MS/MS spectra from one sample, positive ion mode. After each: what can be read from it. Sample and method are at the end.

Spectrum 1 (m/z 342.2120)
m/z:87.045 ab:686 id:C4H7O2+;
m/z:89.060 ab:597 id:C4H9O2+;
m/z:99.045 ab:326 id:C5H7O2+;
m/z:103.039 ab:999 id:C4H7O3+;
m/z:117.055 ab:253 id:C5H9O3+;
m/z:131.070 ab:290 id:C6H11O3+;
m/z:133.086 ab:369 id:C6H13O3+;
m/z:261.112 ab:210;
m/z:289.108 ab:187;
m/z:297.154 ab:594 id:C12H25O8+;
m/z:307.119 ab:323;
m/z:323.924 ab:344;
m/z:324.108 ab:273;
m/z:325.133 ab:226
Result: C14H32NO8+; most likely C14H28O8 as [M+NH4]+. No structure assigned. Observed at 3.0 min.

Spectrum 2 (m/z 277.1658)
m/z:84.081 ab:31;
m/z:114.103 ab:355 id:C5H12N3+;
m/z:115.087 ab:61 id:C5H11N2O+;
m/z:119.049 ab:43 id:C8H7O+;
m/z:131.129 ab:60 id:C5H15N4+;
m/z:147.044 ab:999 id:C9H7O2+;
m/z:217.134 ab:103 id:C13H17N2O+;
m/z:218.118 ab:93 id:C13H16NO2+;
m/z:231.112 ab:41;
m/z:259.107 ab:99;
m/z:259.143 ab:44;
m/z:260.139 ab:162 id:C14H18N3O2+;
m/z:277.163 ab:787 id:C14H21N4O2+ precursor
Result: C14H20N4O2, [M+H]+: Coumaroyl agmatine or an isomer (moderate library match). C(=O)(C=Cc1ccc(O)cc1)NCCCCN=C(N)N. (Cinnamic acids and derivatives). Observed at 3.0 min.

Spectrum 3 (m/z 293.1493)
m/z:216.125 ab:26;
m/z:229.134 ab:106 id:C14H17N2O+;
m/z:231.149 ab:98 id:C14H19N2O+;
m/z:247.144 ab:78 id:C14H19N2O2+;
m/z:249.160 ab:37 id:C14H21N2O2+;
m/z:257.128 ab:24;
m/z:261.122 ab:25;
m/z:275.104 ab:45;
m/z:275.139 ab:627 id:C15H19N2O3+;
m/z:276.123 ab:22;
m/z:293.149 ab:999 id:C15H21N2O4+ precursor
Result: Composition C15H21N2O4+; not identified further. Observed at 3.0 min.

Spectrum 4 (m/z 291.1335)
m/z:99.045 ab:40 id:C5H7O2+;
m/z:118.065 ab:70 id:C8H8N+;
m/z:132.081 ab:43 id:C9H10N+;
m/z:144.081 ab:96 id:C10H10N+;
m/z:146.060 ab:537 id:C9H8NO+;
m/z:160.060 ab:89 id:C6H10NO4+;
m/z:188.071 ab:999 id:C11H10NO2+;
m/z:231.115 ab:62;
m/z:245.131 ab:56;
m/z:273.084 ab:57;
m/z:273.123 ab:206;
m/z:273.159 ab:43;
m/z:274.106 ab:57;
m/z:291.134 ab:801 id:C15H19N2O4+ precursor
Result: Composition C15H19N2O4+; not identified further. Observed at 3.0 min.

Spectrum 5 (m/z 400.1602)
m/z:103.040 ab:270 id:C4H7O3+;
m/z:111.044 ab:295 id:C6H7O2+;
m/z:231.101 ab:200 id:C14H15O3+;
m/z:255.102 ab:208 id:C16H15O3+;
m/z:273.113 ab:281 id:C16H17O4+;
m/z:301.108 ab:449 id:C17H17O5+;
m/z:319.118 ab:631 id:C17H19O6+;
m/z:329.102 ab:304 id:C18H17O6+;
m/z:337.130 ab:366;
m/z:347.113 ab:721 id:C18H19O7+;
m/z:347.150 ab:230;
m/z:365.086 ab:231;
m/z:365.125 ab:999 id:C18H21O8+;
m/z:383.135 ab:398 id:C18H23O9+
Result: Composition C18H26NO9+; not identified further. Observed at 3.0 min.

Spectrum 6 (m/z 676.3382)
m/z:83.050 ab:84 id:C5H7O+;
m/z:85.065 ab:79 id:C5H9O+;
m/z:87.045 ab:92 id:C4H7O2+;
m/z:97.029 ab:62 id:C5H5O2+;
m/z:97.065 ab:99 id:C6H9O+;
m/z:99.045 ab:293 id:C5H7O2+;
m/z:101.060 ab:999 id:C5H9O2+;
m/z:111.044 ab:281 id:C6H7O2+;
m/z:125.060 ab:67 id:C7H9O2+;
m/z:129.055 ab:91 id:C6H9O3+;
m/z:129.091 ab:368 id:C7H13O2+;
m/z:143.070 ab:147 id:C7H11O3+;
m/z:157.086 ab:212 id:C8H13O3+;
m/z:175.096 ab:191 id:C8H15O4+
Result: C28H54NO17+; most likely C28H50O17 as [M+NH4]+. No structure assigned. Class: Organooxygen compounds. Observed at 3.0 min.

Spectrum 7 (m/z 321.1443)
m/z:138.091 ab:206 id:C8H12NO+;
m/z:147.117 ab:94 id:C11H15+;
m/z:180.102 ab:155 id:C10H14NO2+;
m/z:207.138 ab:198 id:C13H19O2+;
m/z:258.112 ab:67;
m/z:259.144 ab:69 id:C15H19N2O2+;
m/z:261.124 ab:65 id:C14H17N2O3+;
m/z:275.138 ab:94;
m/z:285.119 ab:59;
m/z:289.118 ab:455 id:C15H17N2O4+;
m/z:303.096 ab:153;
m/z:303.135 ab:427 id:C16H19N2O4+;
m/z:303.170 ab:85;
m/z:321.145 ab:999 id:C16H21N2O5+ precursor
Result: Composition C16H21N2O5+; not identified further. Observed at 3.0 min.

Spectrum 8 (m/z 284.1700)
m/z:87.045 ab:107 id:C4H7O2+;
m/z:89.060 ab:999 id:C4H9O2+;
m/z:103.039 ab:341 id:C4H7O3+;
m/z:117.055 ab:272 id:C5H9O3+;
m/z:133.086 ab:710 id:C6H13O3+;
m/z:168.065 ab:76 id:C8H10NO3+;
m/z:177.112 ab:125 id:C8H17O4+;
m/z:220.096 ab:127;
m/z:238.107 ab:138;
m/z:239.149 ab:772 id:C10H23O6+;
m/z:248.092 ab:72;
m/z:266.103 ab:250;
m/z:266.140 ab:91;
m/z:267.145 ab:158 id:C11H23O7+
Result: C11H26NO7+; most likely C11H22O7 as [M+NH4]+. No structure assigned. Observed at 3.1 min.
Chance of each structure for C11H22O7 [M+NH4]+: O=COCCOCCOCCOCCOCCO (in silico): 10%; COC(=O)COCCOCCOCCOCCO: 4%; something else: 86%

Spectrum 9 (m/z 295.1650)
m/z:99.044 ab:65 id:C5H7O2+;
m/z:120.081 ab:115 id:C8H10N+;
m/z:124.076 ab:40 id:C7H10NO+;
m/z:136.076 ab:107 id:C8H10NO+;
m/z:161.107 ab:190 id:C10H13N2+;
m/z:166.086 ab:57 id:C9H12NO2+;
m/z:231.113 ab:34 id:C13H15N2O2+;
m/z:232.097 ab:31 id:C13H14NO3+;
m/z:245.129 ab:34 id:C14H17N2O2+;
m/z:249.122 ab:41;
m/z:250.144 ab:45 id:C14H20NO3+;
m/z:277.117 ab:109;
m/z:277.154 ab:80;
m/z:295.165 ab:999 id:C15H23N2O4+ precursor
Result: Composition C15H23N2O4+; not identified further. Observed at 3.1 min.
Chance of each structure for C15H22N2O4 [M+H]+: NCCCCC(NC(Cc1ccccc1)C(=O)O)C(=O)O: 16%; 2-(6-aminohexanoylamino)-3-(4-hydroxyphenyl)propanoic acid, NCCCCCC(=O)NC(Cc1ccc(O)cc1)C(=O)O: 13%; something else: 71%

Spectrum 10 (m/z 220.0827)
m/z:134.071 ab:13 id:C7H8N3+;
m/z:159.066 ab:54 id:C8H7N4+;
m/z:160.050 ab:20 id:C8H6N3O+;
m/z:164.057 ab:32 id:C6H6N5O+ (piece *c1cnc2[nH]c(N)nc(=O)c2n1);
m/z:175.061 ab:60 id:C8H7N4O+;
m/z:177.077 ab:48 id:C8H9N4O+;
m/z:178.073 ab:37 id:C7H8N5O+;
m/z:185.046 ab:94 id:C9H5N4O+;
m/z:192.088 ab:131 id:C8H10N5O+;
m/z:193.072 ab:22 id:C8H9N4O2+;
m/z:202.072 ab:205 id:C9H8N5O+;
m/z:202.122 ab:17;
m/z:203.056 ab:16 id:C9H7N4O2+;
m/z:220.083 ab:999 id:C9H10N5O2+ precursor
Result: Level 2: C9H9N5O2 | [M+H]+ | CCC(=O)c1cnc2[nH]c(N)nc(=O)c2n1 Isomers are not excluded. Observed at 3.1 min.

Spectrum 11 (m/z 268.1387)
m/z:87.045 ab:57 id:C4H7O2+;
m/z:89.060 ab:67 id:C4H9O2+;
m/z:99.044 ab:999 id:C5H7O2+;
m/z:103.039 ab:181 id:C4H7O3+;
m/z:117.055 ab:377 id:C5H9O3+;
m/z:161.081 ab:80 id:C7H13O4+;
m/z:189.076 ab:314 id:C8H13O5+;
m/z:204.101 ab:52;
m/z:208.096 ab:49;
m/z:222.112 ab:86;
m/z:232.096 ab:56;
m/z:233.102 ab:63 id:C10H17O6+;
m/z:250.108 ab:150;
m/z:250.145 ab:58
Result: C10H22NO7+; most likely C10H18O7 as [M+NH4]+. No structure assigned. Observed at 3.1 min.
Chance of each structure for C10H18O7 [M+NH4]+: O=C(CCOCCC(=O)OCCO)OCCO: 16%; 3-[2-[2-(2-carboxyethoxy)ethoxy]ethoxy]propanoic acid, O=C(O)CCOCCOCCOCCC(=O)O: 9%; something else: 75%

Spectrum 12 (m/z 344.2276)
m/z:89.060 ab:999 id:C4H9O2+ (piece *CCOCCO);
m/z:133.086 ab:716 id:C6H13O3+ (piece *CCOCCOCCO);
m/z:177.112 ab:156 id:C8H17O4+ (piece *CCOCCOCCOCCO);
m/z:239.149 ab:31;
m/z:283.175 ab:34;
m/z:327.201 ab:317 id:C14H31O8+
Result: heptaethylene glycol, OCCOCCOCCOCCOCCOCCOCCO; C14H30O8, [M+NH4]+. No standard was run. Class: Organooxygen compounds. Observed at 3.2 min.
Chance of each structure for C14H30O8 [M+NH4]+: heptaethylene glycol, OCCOCCOCCOCCOCCOCCOCCO: 96%; something else: 4%

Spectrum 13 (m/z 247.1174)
m/z:81.070 ab:90 id:C6H9+;
m/z:85.029 ab:477 id:C4H5O2+;
m/z:86.032 ab:201;
m/z:89.060 ab:486 id:C4H9O2+;
m/z:99.044 ab:214 id:C5H7O2+;
m/z:101.024 ab:281 id:C4H5O3+;
m/z:113.060 ab:999 id:C6H9O2+;
m/z:125.060 ab:166 id:C7H9O2+;
m/z:141.055 ab:320 id:C7H9O3+;
m/z:145.050 ab:250 id:C6H9O4+;
m/z:153.055 ab:291 id:C8H9O3+;
m/z:159.065 ab:134 id:C7H11O4+;
m/z:229.094 ab:107;
m/z:229.136 ab:118
Result: Composition C11H19O6+; not identified further. Observed at 3.2 min.

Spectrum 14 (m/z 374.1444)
m/z:87.045 ab:451 id:C4H7O2+;
m/z:247.096 ab:336 id:C14H15O4+;
m/z:265.107 ab:284 id:C14H17O5+;
m/z:275.092 ab:534 id:C15H15O5+;
m/z:275.128 ab:365;
m/z:293.102 ab:697 id:C15H17O6+;
m/z:303.086 ab:310 id:C16H15O6+;
m/z:303.123 ab:329;
m/z:311.113 ab:426 id:C15H19O7+;
m/z:321.097 ab:735 id:C16H17O7+;
m/z:321.134 ab:511;
m/z:339.107 ab:999 id:C16H19O8+;
m/z:339.144 ab:396;
m/z:357.115 ab:319
Result: C16H24NO9+; most likely C16H20O9 as [M+NH4]+. No structure assigned. Observed at 3.2 min.

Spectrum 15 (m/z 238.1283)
m/z:103.076 ab:128 id:C5H11O2+;
m/z:131.070 ab:999 id:C6H11O3+;
m/z:175.097 ab:40 id:C8H15O4+;
m/z:192.102 ab:34;
m/z:220.096 ab:49;
m/z:221.067 ab:72
Result: Composition C9H20NO6+; not identified further. Observed at 3.3 min.

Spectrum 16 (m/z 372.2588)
m/z:87.045 ab:146 id:C4H7O2+;
m/z:89.060 ab:563 id:C4H9O2+;
m/z:99.045 ab:223 id:C5H7O2+;
m/z:103.039 ab:999 id:C4H7O3+;
m/z:103.076 ab:106 id:C5H11O2+;
m/z:133.086 ab:518 id:C6H13O3+;
m/z:147.065 ab:156 id:C6H11O4+;
m/z:177.112 ab:119 id:C8H17O4+;
m/z:273.112 ab:112;
m/z:279.144 ab:131;
m/z:291.123 ab:122;
m/z:319.118 ab:171;
m/z:327.201 ab:340 id:C14H31O8+;
m/z:337.129 ab:228
Result: C16H38NO8+; most likely C16H34O8 as [M+NH4]+. No structure assigned. Class: Organooxygen compounds. Observed at 3.3 min.

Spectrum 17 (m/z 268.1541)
m/z:87.045 ab:136 id:C4H7O2+;
m/z:89.060 ab:53;
m/z:99.044 ab:134 id:C5H7O2+;
m/z:103.039 ab:185 id:C4H7O3+;
m/z:117.055 ab:999 id:C5H9O3+;
m/z:131.070 ab:65 id:C6H11O3+;
m/z:133.086 ab:53;
m/z:179.092 ab:63;
m/z:204.101 ab:64;
m/z:222.112 ab:94 id:C12H16NO3+;
m/z:232.096 ab:57;
m/z:250.108 ab:179;
m/z:250.145 ab:71 id:C14H20NO3+;
m/z:268.156 ab:306 id:C14H22NO4+ precursor
Result: Composition C14H22NO4+; not identified further. Observed at 3.3 min.

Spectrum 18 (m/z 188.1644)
m/z:83.086 ab:32 id:C6H11+;
m/z:88.076 ab:401 id:C4H10NO+;
m/z:97.102 ab:40 id:C7H13+;
m/z:100.076 ab:238 id:C5H10NO+;
m/z:107.086 ab:26;
m/z:114.092 ab:70 id:C6H12NO+;
m/z:123.117 ab:51 id:C9H15+;
m/z:125.096 ab:46 id:C8H13O+;
m/z:132.102 ab:49 id:C6H14NO2+;
m/z:142.086 ab:25;
m/z:142.123 ab:662 id:C8H16NO+;
m/z:153.091 ab:69;
m/z:170.154 ab:163 id:C10H20NO+;
m/z:188.164 ab:999 id:C10H22NO2+ precursor
Result: C10H22NO2+; most likely C10H21NO2 as [M+H]+. No structure assigned. Observed at 3.3 min.

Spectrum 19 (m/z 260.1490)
m/z:84.081 ab:302;
m/z:99.044 ab:999 id:C5H7O2+;
m/z:112.076 ab:451;
m/z:127.075 ab:182 id:C7H11O2+;
m/z:130.086 ab:540;
m/z:144.102 ab:268;
m/z:161.096 ab:145 id:C11H13O+;
m/z:179.070 ab:192 id:C10H11O3+;
m/z:179.107 ab:601 id:C11H15O2+;
m/z:207.102 ab:350 id:C12H15O3+;
m/z:225.077 ab:267;
m/z:225.112 ab:411 id:C12H17O4+;
m/z:243.086 ab:167;
m/z:243.123 ab:346 id:C12H19O5+
Result: Composition C12H22NO5+; not identified further. Observed at 3.3 min.

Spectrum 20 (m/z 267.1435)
m/z:75.045 ab:240 id:C3H7O2+;
m/z:89.060 ab:213 id:C4H9O2+;
m/z:97.065 ab:147 id:C6H9O+;
m/z:115.076 ab:216 id:C6H11O2+;
m/z:117.055 ab:999 id:C5H9O3+;
m/z:124.076 ab:137;
m/z:133.086 ab:328 id:C6H13O3+;
m/z:161.096 ab:163;
m/z:203.104 ab:129;
m/z:222.112 ab:121;
m/z:231.151 ab:199;
m/z:249.124 ab:292;
m/z:249.160 ab:167;
m/z:250.107 ab:137
Result: C11H23O7+; most likely C11H22O7 as [M+H]+. No structure assigned. Class: Carboxylic acids and derivatives. Observed at 3.4 min.

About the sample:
Source given for the study: environmental samples
Acquired on: Q Exactive
Depth (m): 11
Material: seawater dissolved organic matter
Setting: nearshore
Extract: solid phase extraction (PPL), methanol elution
Method: C18 reverse phase, Q Exactive
Project: DOM samples from Aruba 2019
Tags: dissolved organic matter
